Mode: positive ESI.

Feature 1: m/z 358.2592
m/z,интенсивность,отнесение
216.160,100,C11H22NO3+ loss of C8H14O2
198.149,73,C11H20NO2+ loss of C8H16O3
340.250,15,C19H34NO4+ loss of H2O
70.067,7,
81.071,7,
142.123,6,C8H16NO+
84.046,6,
180.139,5,C11H18NO+ loss of C8H18O4
93.071,4,
82.067,4,
107.086,4,
95.087,3,
149.096,3,
121.101,3,
79.056,3,
74.062,3,
84.082,3,
312.216,2,
Call: Likely formula C19H35NO5 ([M+H]+, ion C19H36NO5+). Estimated probability 0.94. Elutes at 507 s.

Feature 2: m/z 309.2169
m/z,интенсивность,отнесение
309.217,100,precursor
263.176,25,C15H23N2O2+ loss of C2H6O
281.186,24,C15H25N2O3+ loss of C2H4
151.087,22,C8H11N2O+ loss of C9H18O2
138.079,9,C7H10N2O+•
137.071,7,C7H9N2O+ loss of C10H20O2
292.191,6,C17H26NO3+ loss of NH3
135.092,3,C8H11N2+ loss of C9H18O3
235.181,3,C14H23N2O+ loss of C3H6O2
221.165,2,C13H21N2O+ loss of C4H8O2
177.055,1,
166.110,1,
136.100,1,
291.207,1,C17H27N2O2+ loss of H2O
291.180,1,
219.186,1,
253.191,1,
265.191,1,
Call: Ion C17H29N2O3+; neutral C17H28N2O3, RDBE 5; structure open. Elutes at 508 s.

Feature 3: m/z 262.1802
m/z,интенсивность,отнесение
262.180,100,precursor
176.144,69,C12H18N+ loss of C4H6O2
87.044,26,C4H7O2+ loss of C12H17N
118.065,6,C8H8N+ loss of C8H16O2
218.081,4,
136.062,4,
132.081,2,
146.097,1,
174.076,1,
205.110,1,
133.089,1,
204.102,1,
Call: The ion is C16H24NO2+. Estimated probability 0.99. Elutes at 509 s.

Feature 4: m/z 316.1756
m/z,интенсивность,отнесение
270.170,100,C14H24NO4+ loss of CH2O2
224.165,94,C13H22NO2+ loss of C2H4O4
252.160,79,C14H22NO3+ loss of CH2O2 + H2O
272.201,49,
116.071,30,C5H10NO2+
121.065,23,C8H9O+ loss of C7H17NO5
130.123,18,C7H16NO+ loss of C8H10O5
100.039,17,C4H6NO2+
70.065,16,C4H8N+
152.144,12,C10H18N+ loss of C5H8O6
146.045,11,C5H8NO4+ loss of C10H18O2
206.154,11,C13H20NO+ loss of C2H6O5
74.060,10,C3H8NO+
316.176,10,precursor
93.070,7,C7H9+
180.139,6,C11H18NO+ loss of C4H8O5
102.055,6,C4H8NO2+
81.070,6,C6H9+
Call: Likely formula C15H25NO6 ([M+H]+, ion C15H26NO6+). Estimated probability 0.93. Elutes at 509 s.
Chance of each structure for C15H25NO6 [M+H]+: C=CCCCCCCCC(NC(CC(=O)O)C(=O)O)C(=O)O (in silico): 0.12; CC(CCCC(C)C1CNC(C(=O)O)C1CC(=O)O)C(=O)O: 0.10; none of these: 0.78

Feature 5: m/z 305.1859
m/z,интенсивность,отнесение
176.144,100,C12H18N+ loss of C5H7NO3
130.050,42,C5H8NO3+ loss of C12H17N
305.186,21,precursor
137.024,9,C7H5O3+ loss of C10H20N2
85.029,9,C4H5O2+
288.159,6,C17H22NO3+ loss of NH3
84.045,5,C4H6NO+
102.055,5,C4H8NO2+
153.018,5,
81.070,4,C6H9+
95.086,3,
93.070,3,
261.124,3,
109.101,3,
118.065,3,
107.086,3,
121.101,3,
168.066,2,
Call: Likely formula C17H24N2O3 ([M+H]+, ion C17H25N2O3+). Class: Carboxylic acids and derivatives. Estimated probability 0.84. Elutes at 514 s.
Chance of each structure for C17H24N2O3 [M+H]+: NC(CCC(=O)Nc1ccc(C2CCCCC2)cc1)C(=O)O (in silico): 0.13; none of these: 0.87

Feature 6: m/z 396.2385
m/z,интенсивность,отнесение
396.238,100,precursor
352.212,85,C19H30NO5+ loss of C2H4O
334.202,38,C19H28NO4+ loss of C2H6O2
352.250,20,
180.102,16,C10H14NO2+
209.105,16,C11H15NO3+•
182.118,10,C10H16NO2+
108.081,8,C7H10N+
306.207,4,C18H28NO3+ loss of C3H6O3
97.101,4,C7H13+
378.225,4,
164.107,3,
194.118,3,
125.096,3,
136.112,3,
109.089,3,
194.081,2,
152.071,2,
Call: Ion formula probably C21H34NO6+. Estimated probability 0.63. Elutes at 516 s.

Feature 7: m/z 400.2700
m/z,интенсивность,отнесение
90.055,100,C3H8NO2+
275.201,28,C18H27O2+ loss of C3H11NO4
136.062,19,
88.076,17,C4H10NO+
81.070,13,C6H9+
105.070,12,C8H9+
119.086,10,C9H11+
95.086,10,C7H11+
91.054,9,C7H7+
93.070,8,C7H9+
147.117,8,C11H15+
400.274,8,precursor
79.055,8,C6H7+
107.086,7,C8H11+
382.263,7,
133.101,6,C10H13+
364.251,6,
145.101,6,C11H13+
Call: Ion formula probably C21H38NO6+. Estimated probability 0.63. Elutes at 516 s.

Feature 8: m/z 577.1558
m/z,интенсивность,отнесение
379.082,100,C21H15O7+ loss of C6H14O7
353.066,95,C19H13O7+
299.055,68,C16H11O6+
397.092,60,C21H17O8+ loss of C6H12O6
413.087,58,C21H17O9+ loss of C6H12O5
313.070,57,C17H13O6+
369.061,47,C19H13O8+
325.070,44,C18H13O6+
283.060,43,C16H11O5+
329.066,39,C17H13O7+
295.060,34,C17H11O5+
337.071,33,C19H13O6+
431.098,33,C21H19O10+ loss of C6H10O4
307.060,31,C18H11O5+
323.055,30,C18H11O6+
351.087,27,C20H15O6+
409.092,24,C22H17O8+ loss of C5H12O6
85.029,22,C4H5O2+
Call: The ion is C27H29O14+. Estimated probability 1.00. Elutes at 518 s.

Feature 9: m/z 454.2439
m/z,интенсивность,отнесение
454.244,100,precursor
410.218,57,C21H32NO7+ loss of C2H4O
108.081,18,C7H10N+
280.191,13,C16H26NO3+ loss of C7H10O5
392.207,13,C21H30NO6+ loss of C2H6O2
262.180,9,C16H24NO2+ loss of C7H12O6
85.029,9,C4H5O2+
240.123,8,C12H18NO4+
238.108,7,C12H16NO4+
244.170,6,C16H22NO+
97.101,5,C7H13+
125.096,4,C8H13O+
410.289,4,
267.110,3,
252.087,3,C12H14NO5+
364.211,3,C20H30NO5+ loss of C3H6O3
137.084,3,
134.097,2,C9H12N+
Call: The ion is C23H36NO8+. Estimated probability 0.95. Elutes at 518 s.

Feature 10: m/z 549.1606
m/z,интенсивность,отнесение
495.130,100,C26H23O10+ loss of 3 H2O
409.093,86,
325.071,79,C18H13O6+
391.082,73,
513.140,60,C26H25O11+ loss of 2 H2O
379.082,57,
337.071,55,C19H13O6+
427.103,53,C22H19O9+ loss of C4H10O4
349.071,47,
295.060,46,C17H11O5+
321.076,46,C19H13O5+
307.060,43,C18H11O5+
465.119,42,C25H21O9+ loss of CH8O4
483.129,37,C25H23O10+ loss of CH6O3
411.108,34,C22H19O8+ loss of C4H10O5
393.097,34,
477.119,32,C26H21O9+ loss of H8O4
363.086,28,
Call: Likely formula C26H28O13 ([M+H]+, ion C26H29O13+). Class: Flavonoids. Estimated probability 1.00. Elutes at 522 s.

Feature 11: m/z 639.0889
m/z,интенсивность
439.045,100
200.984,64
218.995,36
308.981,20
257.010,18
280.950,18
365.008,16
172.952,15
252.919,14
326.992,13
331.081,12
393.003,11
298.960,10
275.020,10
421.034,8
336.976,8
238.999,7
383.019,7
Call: No annotation. Elutes at 523 s.

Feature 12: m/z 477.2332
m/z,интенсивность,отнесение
127.039,100,C6H7O3+
153.128,79,C10H17O+
95.086,60,C7H11+
113.096,54,C7H13O+
85.029,52,C4H5O2+
103.039,47,C4H7O3+
145.050,36,C6H9O4+
99.044,32,C5H7O2+
97.029,29,C5H5O2+
171.138,26,C10H19O2+
109.029,25,C6H5O2+
81.034,17,C5H5O+
109.101,16,C8H13+
155.143,15,C10H19O+
109.065,13,C7H9O+
135.117,13,C10H15+
163.060,13,C6H11O5+
187.060,12,C8H11O5+
Call: The ion is C22H37O11+. Estimated probability 1.00. Elutes at 525 s.

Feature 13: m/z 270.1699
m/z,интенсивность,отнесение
252.160,100,C14H22NO3+ loss of H2O
270.170,84,precursor
138.091,13,C8H12NO+ loss of C6H12O3
110.060,11,C6H8NO+ loss of C8H16O3
234.149,8,C14H20NO2+ loss of 2 H2O
206.154,6,C13H20NO+ loss of CH2O2 + H2O
224.165,6,C13H22NO2+ loss of CH2O2
136.076,6,C8H10NO+ loss of C6H14O3
84.045,4,C4H6NO+ loss of C10H18O3
154.086,4,C8H12NO2+ loss of C6H12O2
98.060,4,C5H8NO+ loss of C9H16O3
94.065,4,C6H8N+ loss of C8H16O4
82.065,4,
81.070,4,
124.076,3,
208.133,3,
110.097,3,
Call: The ion is C14H24NO4+. Estimated probability 0.99. Elutes at 525 s.
Chance of each structure for C14H23NO4 [M+H]+: O=C(O)CCCCCCCC(=O)C=CC=NCCO: 0.10; none of these: 0.90

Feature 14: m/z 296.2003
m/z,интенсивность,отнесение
121.065,100,C8H9O+ loss of C12H17N
296.200,95,precursor
176.144,76,C12H18N+ loss of C8H8O
93.070,15,C7H9+
103.054,6,C8H7+ loss of C12H19NO
91.054,6,C7H7+
95.049,3,
Call: The ion is C20H26NO+. Estimated probability 0.99. Elutes at 526 s.

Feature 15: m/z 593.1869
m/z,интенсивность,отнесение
313.070,100,C17H13O6+
413.124,91,C22H21O8+ loss of C6H12O6
329.066,59,C17H13O7+
351.087,56,C20H15O6+
327.086,52,C18H15O6+
395.114,52,C22H19O7+ loss of C6H14O7
369.098,44,C20H17O7+
431.134,43,C22H23O9+ loss of C6H10O5
336.063,28,C19H12O6+•
429.082,27,C21H17O10+ loss of C7H16O4
357.098,26,C19H17O7+
299.055,24,C16H11O6+
301.070,22,C16H13O6+
339.087,21,C19H15O6+
353.103,17,C20H17O6+
447.092,16,C21H19O11+ loss of C7H14O3
85.029,15,C4H5O2+
311.055,14,C17H11O6+
Call: The ion is C28H33O14+. Class: Flavonoids. Estimated probability 1.00. Elutes at 527 s.

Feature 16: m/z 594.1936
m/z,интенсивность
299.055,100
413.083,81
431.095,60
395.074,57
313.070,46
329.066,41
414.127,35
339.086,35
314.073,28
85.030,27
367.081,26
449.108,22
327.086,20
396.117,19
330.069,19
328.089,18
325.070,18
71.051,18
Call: Not annotated. Elutes at 527 s.

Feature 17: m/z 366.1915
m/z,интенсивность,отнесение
262.144,100,C15H20NO3+ loss of C4H8O3
366.192,66,precursor
244.133,63,C15H18NO2+ loss of C4H10O4
188.144,28,C13H18N+ loss of C6H10O6
280.154,26,C15H22NO4+ loss of C4H6O2
87.044,17,C4H7O2+
348.180,13,C19H26NO5+ loss of H2O
216.139,8,C14H18NO+ loss of C5H10O5
234.149,6,C14H20NO2+ loss of C5H8O4
206.154,6,C13H20NO+ loss of C6H8O5
136.062,4,
132.081,4,
146.097,3,
122.060,2,
160.112,2,
Call: Ion formula probably C19H28NO6+. Estimated probability 0.81. Elutes at 530 s.

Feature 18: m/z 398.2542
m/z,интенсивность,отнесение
100.076,100,C5H10NO+
160.097,87,C7H14NO3+
380.085,10,
300.058,6,
266.107,5,
228.160,5,C12H22NO3+ loss of C9H14O3
182.050,5,
82.065,5,C5H8N+
291.196,3,
72.081,3,
352.091,3,
142.087,3,
398.249,3,
81.070,3,
210.150,2,
Call: Ion formula probably C21H36NO6+. Estimated probability 0.60. Elutes at 530 s.

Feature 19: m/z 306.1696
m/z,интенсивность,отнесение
306.170,100,precursor
176.144,85,C12H18N+ loss of C5H6O4
85.029,28,C4H5O2+
118.065,7,C8H8N+ loss of C9H16O4
288.159,4,C17H22NO3+ loss of H2O
132.081,3,
146.096,3,
133.088,2,
Call: The ion is C17H24NO4+. Estimated probability 0.99. Elutes at 531 s.

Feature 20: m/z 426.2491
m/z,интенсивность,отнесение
426.247,100,precursor
118.086,23,C5H12NO2+
382.222,13,C20H32NO6+ loss of C2H4O
408.236,9,
336.217,8,C19H30NO4+ loss of C3H6O3
81.070,7,C6H9+
364.212,7,C20H30NO5+ loss of C2H6O2
119.086,7,C9H11+
380.243,6,C21H34NO5+ loss of CH2O2
102.055,5,C4H8NO2+
346.201,5,C20H28NO4+ loss of C2H8O3
338.197,5,C18H28NO5+ loss of C4H8O2
130.050,5,C5H8NO3+
79.055,5,C6H7+
270.170,5,C14H24NO4+ loss of C8H12O3
107.086,5,C8H11+
320.186,4,C18H26NO4+ loss of C4H10O3
93.070,4,C7H9+
Call: The ion is C22H36NO7+. Estimated probability 0.95. Elutes at 532 s.

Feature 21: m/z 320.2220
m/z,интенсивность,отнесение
320.222,100,precursor
292.191,18,C17H26NO3+ loss of C2H4
230.154,18,C15H20NO+ loss of C4H10O2
162.092,5,C10H12NO+ loss of C9H18O2
118.065,4,C8H8N+
163.099,2,C10H13NO+•
202.159,2,C14H20N+ loss of C5H10O3
92.050,1,C6H6N+
276.195,1,C17H26NO2+ loss of C2H4O
106.065,1,C7H8N+
302.175,1,
248.165,1,
274.181,1,
130.065,1,
120.081,1,
132.081,1,
91.054,1,
Call: The ion is C19H30NO3+. Estimated probability 1.00. Elutes at 534 s.

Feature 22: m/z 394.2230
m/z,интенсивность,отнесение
394.222,100,precursor
376.212,34,C21H30NO5+ loss of H2O
332.222,16,C20H30NO3+ loss of CH2O3
286.180,4,C18H24NO2+ loss of C3H8O4
220.134,4,C13H18NO2+ loss of C8H14O4
188.107,3,C12H14NO+
358.202,3,C21H28NO4+ loss of 2 H2O
330.207,3,C20H28NO3+ loss of CH2O2 + H2O
304.191,3,C18H26NO3+ loss of C3H6O3
160.112,3,C11H14N+
172.112,3,C12H14N+
348.218,3,C20H30NO4+ loss of CH2O2
304.227,2,C19H30NO2+ loss of C2H2O4
176.107,2,C11H14NO+
240.176,2,C17H22N+ loss of C4H10O6
314.211,2,C20H28NO2+ loss of CH4O4
70.066,2,C4H8N+
162.092,2,C10H12NO+
Call: Likely formula C21H31NO6 ([M+H]+, ion C21H32NO6+). Estimated probability 0.84. Elutes at 535 s.

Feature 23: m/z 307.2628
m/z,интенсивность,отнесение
95.086,100,C7H11+
81.070,95,C6H9+
93.070,53,C7H9+
107.086,50,C8H11+
109.101,45,C8H13+ loss of C12H22O2
123.117,44,C9H15+ loss of C11H20O2
111.081,41,C7H11O+ loss of C13H24O
307.267,39,precursor
121.101,33,C9H13+ loss of C11H22O2
137.133,29,C10H17+ loss of C10H18O2
85.029,28,C4H5O2+
127.039,25,
103.039,25,
105.070,24,C8H9+
152.071,23,
177.147,23,
133.101,23,C10H13+ loss of C10H22O2
149.133,23,C11H17+ loss of C9H18O2
Call: The ion is C20H35O2+. Estimated probability 1.00. Elutes at 536 s.

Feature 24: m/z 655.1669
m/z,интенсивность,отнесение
207.066,100,C11H11O4+
175.039,63,C10H7O3+
119.049,30,C8H7O+
147.044,30,C9H7O2+
329.066,16,C17H13O7+
91.054,14,C7H7+
299.055,12,C16H11O6+
311.055,11,C17H11O6+
353.066,6,C19H13O7+
395.077,5,C21H15O8+
431.098,5,C21H19O10+
287.055,5,C15H11O6+
449.108,5,C21H21O11+
383.077,3,
283.060,3,
413.086,3,
330.070,2,
325.071,2,
Call: Likely formula C32H30O15 ([M+H]+, ion C32H31O15+). Class: Flavonoids. Estimated probability 0.97. Elutes at 539 s.
Chance of each structure for C32H30O15 [M+H]+: COc1cc(C=CC(=O)OC2C(c3c(O)cc4oc(-c5ccc(O)c(O)c5)cc(=O)c4c3O)OC(CO)C(O)C2O)cc(OC)c1O (in silico): 0.16; COc1cc(C=CC(=O)Oc2cc3oc(-c4ccc(O)c(O)c4)cc(=O)c3c(O)c2C2OC(CO)C(O)C(O)C2O)cc(OC)c1O (in silico): 0.05; none of these: 0.79

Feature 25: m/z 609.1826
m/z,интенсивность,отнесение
313.070,100,C17H13O6+
427.103,95,C22H19O9+ loss of C6H14O6
445.114,77,C22H21O10+ loss of C6H12O5
409.093,57,
85.029,32,C4H5O2+
339.087,32,C19H15O6+
71.050,29,C4H7O+
381.098,29,C21H17O7+
343.082,27,C18H15O7+
367.082,24,C20H15O7+
299.055,23,C16H11O6+
395.077,21,
463.124,20,C22H23O11+ loss of C6H10O4
325.071,17,C18H13O6+
315.050,16,C16H11O7+
337.071,16,C19H13O6+
353.103,15,C20H17O6+
301.070,14,C16H13O6+
Call: Likely formula C28H32O15 ([M+H]+, ion C28H33O15+). Estimated probability 0.98. Elutes at 539 s.

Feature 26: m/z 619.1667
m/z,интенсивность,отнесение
299.055,100,C16H11O6+
413.088,90,C21H17O9+
431.098,56,C21H19O10+ loss of C8H12O5
395.077,52,C21H15O8+
129.055,44,C6H9O3+
329.066,35,C17H13O7+
367.082,28,C20H15O7+
369.061,23,C19H13O8+
111.044,22,C6H7O2+
83.049,21,C5H7O+
325.071,21,C18H13O6+
323.055,20,C18H11O6+
313.070,19,C17H13O6+
339.087,19,C19H15O6+
311.055,18,C17H11O6+
287.055,13,C15H11O6+
353.067,11,C19H13O7+
85.029,10,C4H5O2+
Call: Likely formula C29H30O15 ([M+H]+, ion C29H31O15+). Class: Flavonoids. Estimated probability 0.96. Elutes at 541 s.
Chance of each structure for C29H30O15 [M+H]+: CC(=O)OC1C(O)C(C)OC(OC2C(=O)C(O)C(C)OC2c2c(O)cc3oc(-c4ccc(O)c(O)c4)cc(=O)c3c2O)C1O (in silico): 0.12; CC(=O)OC1C(C)OC(OC2C(=O)C(O)C(C)OC2c2c(O)cc3oc(-c4ccc(O)c(O)c4)cc(=O)c3c2O)C(O)C1O (in silico): 0.03; none of these: 0.85

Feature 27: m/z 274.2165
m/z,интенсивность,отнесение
274.217,100,precursor
202.123,20,C13H16NO+ loss of C5H12
230.191,16,C16H24N+ loss of C2H4O
200.144,8,C14H18N+ loss of C4H10O
228.177,3,
201.151,1,
174.128,1,
113.060,1,
216.139,1,
246.186,1,
239.129,1,
193.123,1,
214.159,1,
101.060,1,
111.080,1,
Call: The ion is C18H28NO+. Estimated probability 0.95. Elutes at 543 s.

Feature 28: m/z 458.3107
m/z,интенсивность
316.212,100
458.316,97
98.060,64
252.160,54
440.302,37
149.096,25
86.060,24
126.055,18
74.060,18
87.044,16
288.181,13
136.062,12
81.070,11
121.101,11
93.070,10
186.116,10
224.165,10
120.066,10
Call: Unknown. Elutes at 543 s.

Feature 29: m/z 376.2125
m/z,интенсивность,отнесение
376.211,100,precursor
358.202,38,C21H28NO4+ loss of H2O
218.082,25,C12H12NO3+ loss of C9H18O2
204.102,11,C12H14NO2+ loss of C9H16O3
205.110,11,C12H15NO2+•
190.087,6,C11H12NO2+ loss of C10H18O3
132.081,5,C9H10N+
136.062,4,
121.065,4,C8H9O+
330.206,4,C20H28NO3+ loss of CH2O2
248.128,3,C14H18NO3+ loss of C7H12O2
146.060,3,C9H8NO+
348.217,2,C20H30NO4+ loss of CO
232.097,2,C13H14NO3+ loss of C8H16O2
286.180,2,C18H24NO2+ loss of C3H6O3
160.113,1,
162.092,1,
176.107,1,
Call: Likely formula C21H29NO5 ([M+H]+, ion C21H30NO5+). Estimated probability 0.75. Elutes at 544 s.

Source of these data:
Study organism: Solanum lycopersicum
Acquired on: Q Exactive
Run details: material: soil; extract: methanol-water (1:1); method: Scherzo column, positive ESI, Q Exactive
Data set: Tomato Endophyte Positive Mode
Repository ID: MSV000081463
